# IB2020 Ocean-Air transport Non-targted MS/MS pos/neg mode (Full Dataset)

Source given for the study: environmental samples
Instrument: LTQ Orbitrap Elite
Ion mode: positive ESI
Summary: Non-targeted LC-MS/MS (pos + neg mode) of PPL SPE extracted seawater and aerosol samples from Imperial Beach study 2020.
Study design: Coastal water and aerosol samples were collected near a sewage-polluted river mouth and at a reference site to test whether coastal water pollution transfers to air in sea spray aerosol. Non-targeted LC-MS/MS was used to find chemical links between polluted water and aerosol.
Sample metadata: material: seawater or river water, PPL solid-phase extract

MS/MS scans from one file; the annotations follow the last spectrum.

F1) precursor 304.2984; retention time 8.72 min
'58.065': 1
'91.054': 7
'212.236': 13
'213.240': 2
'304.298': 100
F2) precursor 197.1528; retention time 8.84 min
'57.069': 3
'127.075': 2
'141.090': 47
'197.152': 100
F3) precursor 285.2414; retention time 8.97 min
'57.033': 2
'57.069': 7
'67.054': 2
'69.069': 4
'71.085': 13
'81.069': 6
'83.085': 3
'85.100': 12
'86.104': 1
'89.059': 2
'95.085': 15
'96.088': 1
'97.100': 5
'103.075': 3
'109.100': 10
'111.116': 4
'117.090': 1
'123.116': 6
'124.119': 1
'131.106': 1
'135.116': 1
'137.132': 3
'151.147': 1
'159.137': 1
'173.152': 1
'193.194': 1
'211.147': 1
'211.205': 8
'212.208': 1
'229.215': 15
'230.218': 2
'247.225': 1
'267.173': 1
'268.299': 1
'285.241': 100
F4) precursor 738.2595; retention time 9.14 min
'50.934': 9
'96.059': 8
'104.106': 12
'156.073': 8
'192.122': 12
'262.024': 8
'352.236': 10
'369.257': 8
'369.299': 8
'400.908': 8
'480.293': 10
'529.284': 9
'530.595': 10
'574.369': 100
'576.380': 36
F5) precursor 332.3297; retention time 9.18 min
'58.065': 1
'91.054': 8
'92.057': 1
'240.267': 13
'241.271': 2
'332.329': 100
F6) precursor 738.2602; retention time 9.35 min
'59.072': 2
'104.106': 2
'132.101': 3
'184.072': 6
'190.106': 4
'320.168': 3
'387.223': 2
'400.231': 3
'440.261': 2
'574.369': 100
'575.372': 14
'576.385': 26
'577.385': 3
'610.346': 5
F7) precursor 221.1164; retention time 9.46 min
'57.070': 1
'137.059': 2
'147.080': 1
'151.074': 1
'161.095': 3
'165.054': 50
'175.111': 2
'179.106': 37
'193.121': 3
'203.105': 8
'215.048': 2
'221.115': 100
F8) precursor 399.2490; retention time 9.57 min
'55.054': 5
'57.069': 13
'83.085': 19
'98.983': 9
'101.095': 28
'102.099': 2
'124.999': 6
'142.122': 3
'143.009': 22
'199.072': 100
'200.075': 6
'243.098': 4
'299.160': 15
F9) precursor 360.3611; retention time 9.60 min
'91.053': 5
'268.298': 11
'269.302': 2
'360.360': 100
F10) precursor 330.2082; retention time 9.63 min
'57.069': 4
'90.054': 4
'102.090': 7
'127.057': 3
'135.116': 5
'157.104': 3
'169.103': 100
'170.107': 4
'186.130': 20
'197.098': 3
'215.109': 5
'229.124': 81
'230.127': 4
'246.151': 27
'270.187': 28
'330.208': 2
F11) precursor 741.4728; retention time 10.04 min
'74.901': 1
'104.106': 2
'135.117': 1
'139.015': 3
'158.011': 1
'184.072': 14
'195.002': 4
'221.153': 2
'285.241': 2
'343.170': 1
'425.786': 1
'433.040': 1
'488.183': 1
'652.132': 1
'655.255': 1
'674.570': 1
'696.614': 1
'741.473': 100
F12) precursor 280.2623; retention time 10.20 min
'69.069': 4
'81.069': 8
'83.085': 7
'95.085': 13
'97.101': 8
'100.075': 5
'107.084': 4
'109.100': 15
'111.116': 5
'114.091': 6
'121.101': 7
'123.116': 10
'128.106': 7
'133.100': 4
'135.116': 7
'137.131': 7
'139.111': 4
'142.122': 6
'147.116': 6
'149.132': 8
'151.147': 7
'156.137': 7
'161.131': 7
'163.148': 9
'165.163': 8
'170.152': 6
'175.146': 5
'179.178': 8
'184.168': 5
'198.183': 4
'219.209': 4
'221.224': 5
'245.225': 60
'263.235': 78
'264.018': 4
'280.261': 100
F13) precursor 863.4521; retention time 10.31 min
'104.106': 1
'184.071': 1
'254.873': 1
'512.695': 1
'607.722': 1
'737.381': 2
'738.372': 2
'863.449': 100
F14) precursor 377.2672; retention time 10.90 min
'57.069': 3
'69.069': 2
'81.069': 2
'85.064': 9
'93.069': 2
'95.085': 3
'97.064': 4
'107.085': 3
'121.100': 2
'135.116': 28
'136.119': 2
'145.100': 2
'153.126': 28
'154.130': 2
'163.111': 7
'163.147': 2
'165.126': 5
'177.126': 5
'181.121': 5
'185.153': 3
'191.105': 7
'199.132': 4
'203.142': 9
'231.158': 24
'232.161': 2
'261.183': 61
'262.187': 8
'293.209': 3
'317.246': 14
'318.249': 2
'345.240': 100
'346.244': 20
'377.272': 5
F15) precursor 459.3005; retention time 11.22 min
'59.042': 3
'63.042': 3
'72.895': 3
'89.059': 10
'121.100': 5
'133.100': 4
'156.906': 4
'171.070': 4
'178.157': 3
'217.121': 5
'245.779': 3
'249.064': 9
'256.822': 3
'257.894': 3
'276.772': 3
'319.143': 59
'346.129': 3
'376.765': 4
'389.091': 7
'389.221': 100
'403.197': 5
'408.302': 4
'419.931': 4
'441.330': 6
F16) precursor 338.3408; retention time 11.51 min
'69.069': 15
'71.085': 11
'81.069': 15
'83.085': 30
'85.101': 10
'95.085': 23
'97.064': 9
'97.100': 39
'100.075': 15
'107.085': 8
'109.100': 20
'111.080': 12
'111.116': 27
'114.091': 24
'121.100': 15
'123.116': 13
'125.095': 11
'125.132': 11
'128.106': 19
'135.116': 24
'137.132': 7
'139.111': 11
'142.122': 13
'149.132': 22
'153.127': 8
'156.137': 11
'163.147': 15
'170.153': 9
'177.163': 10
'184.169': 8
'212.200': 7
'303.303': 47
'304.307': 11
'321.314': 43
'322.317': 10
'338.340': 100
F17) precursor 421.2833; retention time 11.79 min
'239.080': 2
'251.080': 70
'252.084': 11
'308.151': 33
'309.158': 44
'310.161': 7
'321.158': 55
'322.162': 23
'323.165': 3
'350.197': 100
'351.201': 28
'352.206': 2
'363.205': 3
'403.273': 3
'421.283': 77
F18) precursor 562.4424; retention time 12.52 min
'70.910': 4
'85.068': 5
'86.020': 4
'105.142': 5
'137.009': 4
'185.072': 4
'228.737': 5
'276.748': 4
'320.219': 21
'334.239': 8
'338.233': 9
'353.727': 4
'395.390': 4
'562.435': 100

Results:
F1 (304.2984): Benzododecinium, CCCCCCCCCCCC[N+](C)(C)Cc1ccccc1 or a close isomer (C21H38N, [M]+). Class: Benzene and substituted derivatives.
Ranked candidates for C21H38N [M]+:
- Benzododecinium, CCCCCCCCCCCC[N+](C)(C)Cc1ccccc1 (0.97)
- not listed (0.03)
F2 (197.1528): Main product ions: 141.090 C8H13O2+, 57.069 C4H9+. C12H21O2+; most likely C12H20O2 as [M+H]+. No structure assigned. Estimated probability 0.96.
Ranked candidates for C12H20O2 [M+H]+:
- 2-tert-butyl-5,5-dimethylcyclohexane-1,3-dione, CC1(C)CC(=O)C(C(C)(C)C)C(=O)C1 (0.12)
- not listed (0.88)
F3 (285.2414): Composition C17H33O3+; not identified further.
F4 (738.2595): Not annotated.
F5 (332.3297): Benzyl-dimethyl-tetradecylammonium, CCCCCCCCCCCCCC[N+](C)(C)Cc1ccccc1 or a close isomer (C23H42N, [M]+).
Ranked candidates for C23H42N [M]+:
- Benzyl-dimethyl-tetradecylammonium, CCCCCCCCCCCCCC[N+](C)(C)Cc1ccccc1 (0.96)
- not listed (0.04)
F6 (738.2602): Unknown.
F7 (221.1164): Peaks explained: 203.105 C13H15O2+, 179.106 C11H15O2+, 165.054 C9H9O3+. Composition C13H17O3+; not identified further. Estimated probability 1.00.
F8 (399.2490): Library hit: Tri(butoxyethyl)phosphate; C18H39O7P; [M+H]+; CCCCOCCOP(=O)(OCCOCCCC)OCCOCCCC.
F9 (360.3611): Cetalkonium, CCCCCCCCCCCCCCCC[N+](C)(C)Cc1ccccc1 or a close isomer (C25H46N, [M]+). Estimated probability 0.97.
Ranked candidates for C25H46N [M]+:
- Cetalkonium, CCCCCCCCCCCCCCCC[N+](C)(C)Cc1ccccc1 (0.97)
- not listed (0.03)
F10 (330.2082): C17H32NO3S+; most likely C17H31NO3S as [M+H]+. No structure assigned.
F11 (741.4728): Unassigned.
F12 (280.2623): Composition C18H34NO+; not identified further.
F13 (863.4521): Unassigned.
F14 (377.2672): C23H37O4+; most likely C23H36O4 as [M+H]+. No structure assigned. Estimated probability 0.95.
F15 (459.3005): Unknown.
F16 (338.3408): FA 22:1 amide, C22H43NO, [M+H]+ (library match).
F17 (421.2833): C27H37N2O2+; most likely C27H36N2O2 as [M+H]+. No structure assigned. Estimated probability 0.99.
Ranked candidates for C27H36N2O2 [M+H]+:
- 1-(2-ethylhexylamino)-4-(pentylamino)anthracene-9,10-dione, CCCCCNc1ccc(NCC(CC)CCCC)c2c1C(=O)c1ccccc1C2=O (0.10)
- CCCCCCCCNc1ccc(NCCCCC)c2c1C(=O)c1ccccc1C2=O (in silico) (0.09)
- CCCCC(CC)CNc1ccc(NCCC(C)C)c2c1C(=O)c1ccccc1C2=O (0.09)
- not listed (0.72)
F18 (562.4424): Unknown.
